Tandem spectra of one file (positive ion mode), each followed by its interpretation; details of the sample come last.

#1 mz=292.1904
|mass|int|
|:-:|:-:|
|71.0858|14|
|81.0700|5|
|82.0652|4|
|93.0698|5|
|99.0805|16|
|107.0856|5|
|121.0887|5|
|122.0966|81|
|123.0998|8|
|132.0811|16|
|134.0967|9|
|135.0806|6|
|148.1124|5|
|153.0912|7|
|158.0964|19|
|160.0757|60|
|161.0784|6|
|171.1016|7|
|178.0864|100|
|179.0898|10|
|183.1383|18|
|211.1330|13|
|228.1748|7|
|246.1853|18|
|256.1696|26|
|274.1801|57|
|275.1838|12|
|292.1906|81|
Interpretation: Ion C17H26NO3+, likely [M+H]+ of C17H25NO3; structure open. Confidence 0.82. Retention time: 5.1 min.
Peak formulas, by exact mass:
292.1906 C17H26NO3+ precursor
274.1801 C17H24NO2+
256.1696 C17H22NO+
246.1853 C16H24NO+
228.1748 C16H22N+
211.1330 C12H19O3+
183.1383 C11H19O2+
178.0864 C10H12NO2+
171.1016 C9H15O3+
160.0757 C10H10NO+
158.0964 C11H12N+
153.0912 C9H13O2+
148.1124 C10H14N+
135.0806 C9H11O+
134.0967 C9H12N+
132.0811 C9H10N+
122.0966 C8H12N+
107.0856 C8H11+
99.0805 C6H11O+
93.0698 C7H9+
82.0652 C5H8N+
81.0700 C6H9+
71.0858 C5H11+

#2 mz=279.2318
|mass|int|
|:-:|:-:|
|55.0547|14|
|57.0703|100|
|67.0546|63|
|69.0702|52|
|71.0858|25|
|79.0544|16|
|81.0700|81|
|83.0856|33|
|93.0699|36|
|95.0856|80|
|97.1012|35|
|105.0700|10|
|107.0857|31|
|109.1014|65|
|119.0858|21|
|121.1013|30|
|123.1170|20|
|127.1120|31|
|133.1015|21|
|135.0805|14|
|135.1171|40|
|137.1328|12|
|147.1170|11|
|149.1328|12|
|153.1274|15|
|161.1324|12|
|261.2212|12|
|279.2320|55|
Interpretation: Ion formula C18H31O2+; adduct and structure open. Likely class: Fatty Acyls. Confidence 1.00. Retention time: 5.1 min.
Peak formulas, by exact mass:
279.2320 C18H31O2+ precursor
261.2212 C18H29O+
161.1324 C12H17+
153.1274 C10H17O+
149.1328 C11H17+
147.1170 C11H15+
137.1328 C10H17+
135.1171 C10H15+
135.0805 C9H11O+
133.1015 C10H13+
127.1120 C8H15O+
123.1170 C9H15+
121.1013 C9H13+
119.0858 C9H11+
109.1014 C8H13+
107.0857 C8H11+
105.0700 C8H9+
97.1012 C7H13+
95.0856 C7H11+
93.0699 C7H9+
83.0856 C6H11+
81.0700 C6H9+
79.0544 C6H7+
71.0858 C5H11+
69.0702 C5H9+
67.0546 C5H7+
57.0703 C4H9+
55.0547 C4H7+

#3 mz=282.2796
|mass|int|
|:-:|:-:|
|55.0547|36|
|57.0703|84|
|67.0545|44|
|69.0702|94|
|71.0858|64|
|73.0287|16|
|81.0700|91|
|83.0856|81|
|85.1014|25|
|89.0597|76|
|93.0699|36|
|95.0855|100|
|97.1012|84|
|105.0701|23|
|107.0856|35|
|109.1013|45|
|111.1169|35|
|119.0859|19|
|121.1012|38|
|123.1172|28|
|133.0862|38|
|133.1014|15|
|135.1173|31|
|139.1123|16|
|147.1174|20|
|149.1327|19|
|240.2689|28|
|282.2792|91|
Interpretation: Ion formula C18H36NO+; adduct and structure open. Confidence 1.00. Retention time: 5.1 min.
Peak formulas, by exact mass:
282.2792 C18H36NO+ precursor
240.2689 C16H34N+
149.1327 C11H17+
147.1174 C11H15+
139.1123 C9H15O+
135.1173 C10H15+
133.1014 C10H13+
123.1172 C9H15+
121.1012 C9H13+
119.0859 C9H11+
111.1169 C8H15+
109.1013 C8H13+
107.0856 C8H11+
105.0701 C8H9+
97.1012 C7H13+
95.0855 C7H11+
93.0699 C7H9+
85.1014 C6H13+
83.0856 C6H11+
81.0700 C6H9+
71.0858 C5H11+
69.0702 C5H9+
67.0545 C5H7+
57.0703 C4H9+
55.0547 C4H7+

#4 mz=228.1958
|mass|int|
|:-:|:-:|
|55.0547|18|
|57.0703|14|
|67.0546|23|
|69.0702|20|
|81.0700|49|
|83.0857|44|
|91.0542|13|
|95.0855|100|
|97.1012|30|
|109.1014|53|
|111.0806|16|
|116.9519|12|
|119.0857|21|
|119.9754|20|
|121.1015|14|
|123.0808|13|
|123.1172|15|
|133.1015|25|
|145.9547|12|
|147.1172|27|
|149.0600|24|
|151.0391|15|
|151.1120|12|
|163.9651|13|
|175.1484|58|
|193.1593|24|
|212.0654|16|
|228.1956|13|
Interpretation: Ion formula C13H26NO2+; adduct and structure open. Likely class: Fatty Acyls. Confidence 1.00. Retention time: 5.2 min.
Peak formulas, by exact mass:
228.1956 C13H26NO2+ precursor
193.1593 C13H21O+
175.1484 C13H19+
151.1120 C10H15O+
147.1172 C11H15+
133.1015 C10H13+
123.1172 C9H15+
123.0808 C8H11O+
121.1015 C9H13+
119.0857 C9H11+
111.0806 C7H11O+
109.1014 C8H13+
97.1012 C7H13+
95.0855 C7H11+
91.0542 C7H7+
83.0857 C6H11+
81.0700 C6H9+
69.0702 C5H9+
67.0546 C5H7+
57.0703 C4H9+
55.0547 C4H7+

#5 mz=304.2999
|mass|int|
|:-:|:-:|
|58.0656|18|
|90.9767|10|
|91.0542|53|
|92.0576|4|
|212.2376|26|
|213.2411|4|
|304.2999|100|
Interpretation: [M]+ of C21H38N: Benzododecinium, CCCCCCCCCCCC[N+](C)(C)Cc1ccccc1, or an isomer much like it. Likely class: Benzene and substituted derivatives. Confidence 0.94. Retention time: 5.2 min.
Peak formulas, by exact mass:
304.2999 C21H38N+ precursor
212.2376 C14H30N+
91.0542 C7H7+
58.0656 C3H8N+
Chance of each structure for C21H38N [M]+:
Benzododecinium, CCCCCCCCCCCC[N+](C)(C)Cc1ccccc1, p=0.94
something else, p=0.06

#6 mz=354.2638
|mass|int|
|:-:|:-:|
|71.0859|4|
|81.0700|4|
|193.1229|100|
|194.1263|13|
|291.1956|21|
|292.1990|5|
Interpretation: Ion C20H36NO4+, likely [M+NH4]+ of C20H32O4; structure open. Confidence 0.91. Retention time: 5.3 min.
Peak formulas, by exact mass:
291.1956 C18H27O3+
193.1229 C12H17O2+
81.0700 C6H9+
71.0859 C5H11+

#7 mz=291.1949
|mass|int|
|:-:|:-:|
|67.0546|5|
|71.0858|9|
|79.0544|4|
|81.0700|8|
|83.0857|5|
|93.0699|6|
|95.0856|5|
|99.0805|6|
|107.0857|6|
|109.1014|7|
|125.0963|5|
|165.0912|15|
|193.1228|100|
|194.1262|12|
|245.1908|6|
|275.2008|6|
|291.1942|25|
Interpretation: Ion formula C18H27O3+; adduct and structure open. Confidence 0.99. Retention time: 5.3 min.
Peak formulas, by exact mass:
291.1942 C18H27O3+ precursor
245.1908 C17H25O+
193.1228 C12H17O2+
165.0912 C10H13O2+
125.0963 C8H13O+
109.1014 C8H13+
107.0857 C8H11+
99.0805 C6H11O+
95.0856 C7H11+
93.0699 C7H9+
83.0857 C6H11+
81.0700 C6H9+
79.0544 C6H7+
71.0858 C5H11+
67.0546 C5H7+

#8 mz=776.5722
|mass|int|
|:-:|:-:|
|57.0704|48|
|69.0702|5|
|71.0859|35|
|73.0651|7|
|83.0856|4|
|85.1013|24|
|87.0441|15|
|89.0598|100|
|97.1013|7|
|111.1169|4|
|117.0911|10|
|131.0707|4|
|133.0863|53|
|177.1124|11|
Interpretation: Ion C38H82NO14+, likely [M+NH4]+ of C38H78O14; structure open. Likely class: Organooxygen compounds. Confidence 0.93. Retention time: 5.5 min.
Peak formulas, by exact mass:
177.1124 C8H17O4+
133.0863 C6H13O3+
131.0707 C6H11O3+
117.0911 C6H13O2+
111.1169 C8H15+
97.1013 C7H13+
89.0598 C4H9O2+
87.0441 C4H7O2+
85.1013 C6H13+
83.0856 C6H11+
73.0651 C4H9O+
71.0859 C5H11+
69.0702 C5H9+
57.0704 C4H9+
Chance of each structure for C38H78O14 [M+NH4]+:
CCCCCCCCCCCCOCCOCCOCCOCCOCCOCCOCCOCCOCCOCCOCCOCCOCCO, p=0.47
something else, p=0.53

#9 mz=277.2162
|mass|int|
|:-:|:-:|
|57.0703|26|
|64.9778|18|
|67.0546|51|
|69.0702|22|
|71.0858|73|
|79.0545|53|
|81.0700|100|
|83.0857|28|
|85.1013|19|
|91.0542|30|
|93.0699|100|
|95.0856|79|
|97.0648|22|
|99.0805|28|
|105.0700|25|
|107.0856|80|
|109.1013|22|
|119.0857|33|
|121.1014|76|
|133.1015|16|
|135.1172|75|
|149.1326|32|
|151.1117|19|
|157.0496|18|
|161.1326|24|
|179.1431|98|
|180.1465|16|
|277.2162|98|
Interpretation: Ion formula C18H29O2+; adduct and structure open. Confidence 1.00. Retention time: 5.6 min.
Peak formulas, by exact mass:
277.2162 C18H29O2+ precursor
179.1431 C12H19O+
161.1326 C12H17+
151.1117 C10H15O+
149.1326 C11H17+
135.1172 C10H15+
133.1015 C10H13+
121.1014 C9H13+
119.0857 C9H11+
109.1013 C8H13+
107.0856 C8H11+
105.0700 C8H9+
99.0805 C6H11O+
97.0648 C6H9O+
95.0856 C7H11+
93.0699 C7H9+
91.0542 C7H7+
85.1013 C6H13+
83.0857 C6H11+
81.0700 C6H9+
79.0545 C6H7+
71.0858 C5H11+
69.0702 C5H9+
67.0546 C5H7+
57.0703 C4H9+

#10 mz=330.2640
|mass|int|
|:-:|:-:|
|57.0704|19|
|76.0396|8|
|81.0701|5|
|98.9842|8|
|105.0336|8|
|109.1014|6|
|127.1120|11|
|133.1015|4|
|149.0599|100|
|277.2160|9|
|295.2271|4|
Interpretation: Ion formula C18H36NO4+; adduct and structure open. Confidence 0.99. Retention time: 5.6 min.
Peak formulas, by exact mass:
295.2271 C18H31O3+
277.2160 C18H29O2+
149.0599 C9H9O2+
133.1015 C10H13+
127.1120 C8H15O+
109.1014 C8H13+
105.0336 C7H5O+
81.0701 C6H9+
76.0396 C2H6NO2+
57.0704 C4H9+

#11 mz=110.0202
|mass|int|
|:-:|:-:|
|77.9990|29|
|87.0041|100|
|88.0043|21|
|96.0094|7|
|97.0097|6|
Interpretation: No confident match or formula. Retention time: 5.6 min.

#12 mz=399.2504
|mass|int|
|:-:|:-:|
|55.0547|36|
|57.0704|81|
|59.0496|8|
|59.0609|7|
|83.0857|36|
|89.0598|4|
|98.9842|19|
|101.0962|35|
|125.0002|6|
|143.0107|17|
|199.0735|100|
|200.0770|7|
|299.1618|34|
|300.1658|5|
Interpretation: C18H39O7P, seen as [M+H]+; assigned to Tri(butoxyethyl)phosphate, CCCCOCCOP(=O)(OCCOCCCC)OCCOCCCC. Likely class: Organic phosphoric acids and derivatives. Confidence 0.97. Retention time: 5.6 min.
Peak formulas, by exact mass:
299.1618 C12H28O6P+ from *OP(=O)(OCCOCCCC)OCCOCCCC
199.0735 C6H16O5P+
143.0107 C2H8O5P+
125.0002 C2H6O4P+
101.0962 C6H13O+ from *CCOCCCC
98.9842 H4O4P+
89.0598 C4H9O2+
83.0857 C6H11+
59.0496 C3H7O+
57.0704 C4H9+ from *CCCC
55.0547 C4H7+
Chance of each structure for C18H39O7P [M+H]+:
Tri(butoxyethyl)phosphate, CCCCOCCOP(=O)(OCCOCCCC)OCCOCCCC, p=0.97
something else, p=0.03

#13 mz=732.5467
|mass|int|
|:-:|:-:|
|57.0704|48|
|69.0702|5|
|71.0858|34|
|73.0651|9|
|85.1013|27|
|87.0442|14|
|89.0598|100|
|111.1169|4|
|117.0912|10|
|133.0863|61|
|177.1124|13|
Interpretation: Ion C36H78NO13+, likely [M+NH4]+ of C36H74O13; structure open. Likely class: Organooxygen compounds. Confidence 0.92. Retention time: 5.6 min.
Peak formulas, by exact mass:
177.1124 C8H17O4+
133.0863 C6H13O3+
117.0912 C6H13O2+
111.1169 C8H15+
89.0598 C4H9O2+
87.0442 C4H7O2+
85.1013 C6H13+
73.0651 C4H9O+
71.0858 C5H11+
69.0702 C5H9+
57.0704 C4H9+
Chance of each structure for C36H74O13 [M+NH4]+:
CCCCCCCCCCCCOCCOCCOCCOCCOCCOCCOCCOCCOCCOCCOCCOCCO, p=0.46
something else, p=0.54

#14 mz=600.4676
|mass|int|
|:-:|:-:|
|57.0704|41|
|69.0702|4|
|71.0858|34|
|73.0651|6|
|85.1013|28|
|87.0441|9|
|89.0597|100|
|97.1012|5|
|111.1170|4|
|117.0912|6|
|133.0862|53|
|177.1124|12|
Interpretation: Level 2: Polidocanol | C30H62O10 | [M+NH4]+ | CCCCCCCCCCCCOCCOCCOCCOCCOCCOCCOCCOCCOCCO The spectrum does not place double bonds or branches. Class: Organic oxygen compounds > Organooxygen compounds. Retention time: 5.6 min.
Peak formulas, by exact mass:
177.1124 C8H17O4+
133.0862 C6H13O3+
117.0912 C6H13O2+
111.1170 C8H15+
97.1012 C7H13+
89.0597 C4H9O2+
87.0441 C4H7O2+
85.1013 C6H13+
73.0651 C4H9O+
71.0858 C5H11+
69.0702 C5H9+
57.0704 C4H9+

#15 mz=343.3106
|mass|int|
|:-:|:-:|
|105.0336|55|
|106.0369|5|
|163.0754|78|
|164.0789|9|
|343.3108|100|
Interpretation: Unknown. Retention time: 5.7 min.

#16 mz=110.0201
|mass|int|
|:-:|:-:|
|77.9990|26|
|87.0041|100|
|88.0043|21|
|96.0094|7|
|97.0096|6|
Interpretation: Unassigned. Retention time: 5.8 min.

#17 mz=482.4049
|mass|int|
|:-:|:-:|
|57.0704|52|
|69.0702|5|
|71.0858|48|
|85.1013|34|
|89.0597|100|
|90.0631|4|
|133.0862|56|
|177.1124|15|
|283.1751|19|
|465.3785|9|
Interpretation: Ion C25H56NO7+, likely [M+NH4]+ of C25H52O7; structure open. Likely class: Organooxygen compounds. Confidence 1.00. Retention time: 5.9 min.
Peak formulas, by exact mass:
465.3785 C25H53O7+
283.1751 C12H27O7+
85.1013 C6H13+
71.0858 C5H11+
69.0702 C5H9+
57.0704 C4H9+
Chance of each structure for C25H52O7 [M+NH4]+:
CCCCCCCCCCCCCOCCOCCOCCOCCOCCOCCO, p=0.30
CC(C)CCCCCCCCCCOCCOCCOCCOCCOCCOCCO, p=0.11
something else, p=0.59

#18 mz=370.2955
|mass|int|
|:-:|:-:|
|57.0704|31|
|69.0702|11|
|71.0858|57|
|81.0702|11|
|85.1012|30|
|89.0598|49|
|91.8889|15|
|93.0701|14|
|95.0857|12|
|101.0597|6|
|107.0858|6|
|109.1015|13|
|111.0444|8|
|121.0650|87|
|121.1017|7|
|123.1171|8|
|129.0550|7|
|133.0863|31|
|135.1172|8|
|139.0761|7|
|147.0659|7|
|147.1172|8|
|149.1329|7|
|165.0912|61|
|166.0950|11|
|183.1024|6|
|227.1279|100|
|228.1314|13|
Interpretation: Ion C21H40NO4+, likely [M+NH4]+ of C21H36O4; structure open. Likely class: Phenol ethers. Confidence 0.94. Retention time: 5.9 min.
Peak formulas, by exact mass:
227.1279 C12H19O4+
183.1024 C10H15O3+
165.0912 C10H13O2+
149.1329 C11H17+
147.1172 C11H15+
147.0659 C6H11O4+
139.0761 C8H11O2+
135.1172 C10H15+
129.0550 C6H9O3+
123.1171 C9H15+
121.1017 C9H13+
121.0650 C8H9O+
111.0444 C6H7O2+
109.1015 C8H13+
107.0858 C8H11+
101.0597 C5H9O2+
95.0857 C7H11+
93.0701 C7H9+
85.1012 C6H13+
81.0702 C6H9+
71.0858 C5H11+
69.0702 C5H9+
57.0704 C4H9+
Chance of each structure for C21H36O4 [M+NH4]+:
CCCCCCC(C)(C)c1ccc(OCCOCCOCCO)cc1, p=0.30
something else, p=0.70

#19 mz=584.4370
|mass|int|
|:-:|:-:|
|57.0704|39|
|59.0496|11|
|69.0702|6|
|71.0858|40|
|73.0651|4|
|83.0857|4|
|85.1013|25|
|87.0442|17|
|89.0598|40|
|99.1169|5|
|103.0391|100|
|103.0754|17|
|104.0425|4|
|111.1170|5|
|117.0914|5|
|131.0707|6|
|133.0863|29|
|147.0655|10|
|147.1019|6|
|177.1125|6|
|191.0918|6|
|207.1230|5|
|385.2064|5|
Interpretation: Ion C29H62NO10+, likely [M+NH4]+ of C29H58O10; structure open. Likely class: Carboxylic acids and derivatives. Confidence 1.00. Retention time: 5.9 min.
Peak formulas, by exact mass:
385.2064 C16H33O10+
207.1230 C9H19O5+
191.0918 C8H15O5+
177.1125 C8H17O4+
147.1019 C7H15O3+
147.0655 C6H11O4+
133.0863 C6H13O3+
131.0707 C6H11O3+
117.0914 C6H13O2+
111.1170 C8H15+
103.0754 C5H11O2+
103.0391 C4H7O3+
99.1169 C7H15+
89.0598 C4H9O2+
87.0442 C4H7O2+
85.1013 C6H13+
83.0857 C6H11+
73.0651 C4H9O+
71.0858 C5H11+
69.0702 C5H9+
59.0496 C3H7O+
57.0704 C4H9+
Chance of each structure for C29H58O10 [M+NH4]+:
CCCCCCCCCCCCCOCCOCCOCCOCCOCCOCCOCCOCC(=O)O, p=0.50
something else, p=0.50

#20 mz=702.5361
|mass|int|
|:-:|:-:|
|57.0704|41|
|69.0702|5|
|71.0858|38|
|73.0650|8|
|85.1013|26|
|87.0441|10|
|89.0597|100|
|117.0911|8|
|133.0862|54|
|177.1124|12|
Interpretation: Ion C35H76NO12+, likely [M+NH4]+ of C35H72O12; structure open. Likely class: Organooxygen compounds. Confidence 0.96. Retention time: 6.0 min.
Peak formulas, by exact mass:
177.1124 C8H17O4+
133.0862 C6H13O3+
117.0911 C6H13O2+
89.0597 C4H9O2+
87.0441 C4H7O2+
85.1013 C6H13+
73.0650 C4H9O+
71.0858 C5H11+
69.0702 C5H9+
57.0704 C4H9+
Chance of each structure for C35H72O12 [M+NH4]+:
CCCCCCCCCCCCCOCCOCCOCCOCCOCCOCCOCCOCCOCCOCCOCCO, p=0.30
CC(C)CCCCCCCCCCOCCOCCOCCOCCOCCOCCOCCOCCOCCOCCOCCO, p=0.08
something else, p=0.62

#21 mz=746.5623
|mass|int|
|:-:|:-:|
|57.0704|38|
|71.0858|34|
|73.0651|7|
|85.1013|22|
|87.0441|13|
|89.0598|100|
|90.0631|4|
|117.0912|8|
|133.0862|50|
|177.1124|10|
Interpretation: Ion C37H80NO13+, likely [M+NH4]+ of C37H76O13; structure open. Likely class: Organooxygen compounds. Confidence 0.98. Retention time: 6.0 min.
Peak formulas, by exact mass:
177.1124 C8H17O4+
133.0862 C6H13O3+
117.0912 C6H13O2+
89.0598 C4H9O2+
87.0441 C4H7O2+
85.1013 C6H13+
73.0651 C4H9O+
71.0858 C5H11+
57.0704 C4H9+
Chance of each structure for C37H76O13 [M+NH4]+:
CCCCCCCCCCCCCOCCOCCOCCOCCOCCOCCOCCOCCOCCOCCOCCOCCO, p=0.30
CC(C)CCCCCCCCCCOCCOCCOCCOCCOCCOCCOCCOCCOCCOCCOCCOCCO, p=0.06
something else, p=0.64

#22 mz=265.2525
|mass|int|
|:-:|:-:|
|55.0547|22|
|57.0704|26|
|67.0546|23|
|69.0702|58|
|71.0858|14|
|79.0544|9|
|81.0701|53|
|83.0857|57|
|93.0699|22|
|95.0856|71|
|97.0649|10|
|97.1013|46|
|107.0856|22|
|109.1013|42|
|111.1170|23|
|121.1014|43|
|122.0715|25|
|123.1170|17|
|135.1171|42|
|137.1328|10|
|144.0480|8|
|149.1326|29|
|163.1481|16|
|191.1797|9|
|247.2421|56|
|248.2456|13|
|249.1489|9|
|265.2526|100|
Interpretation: Ion formula C18H33O+; adduct and structure open. Likely class: Fatty Acyls. Confidence 1.00. Retention time: 6.0 min.
Peak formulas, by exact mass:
265.2526 C18H33O+ precursor
247.2421 C18H31+
191.1797 C14H23+
163.1481 C12H19+
149.1326 C11H17+
137.1328 C10H17+
135.1171 C10H15+
123.1170 C9H15+
121.1014 C9H13+
111.1170 C8H15+
109.1013 C8H13+
107.0856 C8H11+
97.1013 C7H13+
97.0649 C6H9O+
95.0856 C7H11+
93.0699 C7H9+
83.0857 C6H11+
81.0701 C6H9+
79.0544 C6H7+
71.0858 C5H11+
69.0702 C5H9+
67.0546 C5H7+
57.0704 C4H9+
55.0547 C4H7+

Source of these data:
Organism or sample type: Homo sapiens
Acquired on: Q Exactive
Study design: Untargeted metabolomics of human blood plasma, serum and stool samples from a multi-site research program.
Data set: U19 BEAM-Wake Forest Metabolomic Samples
Keywords: Serum, Plasma, Fecal
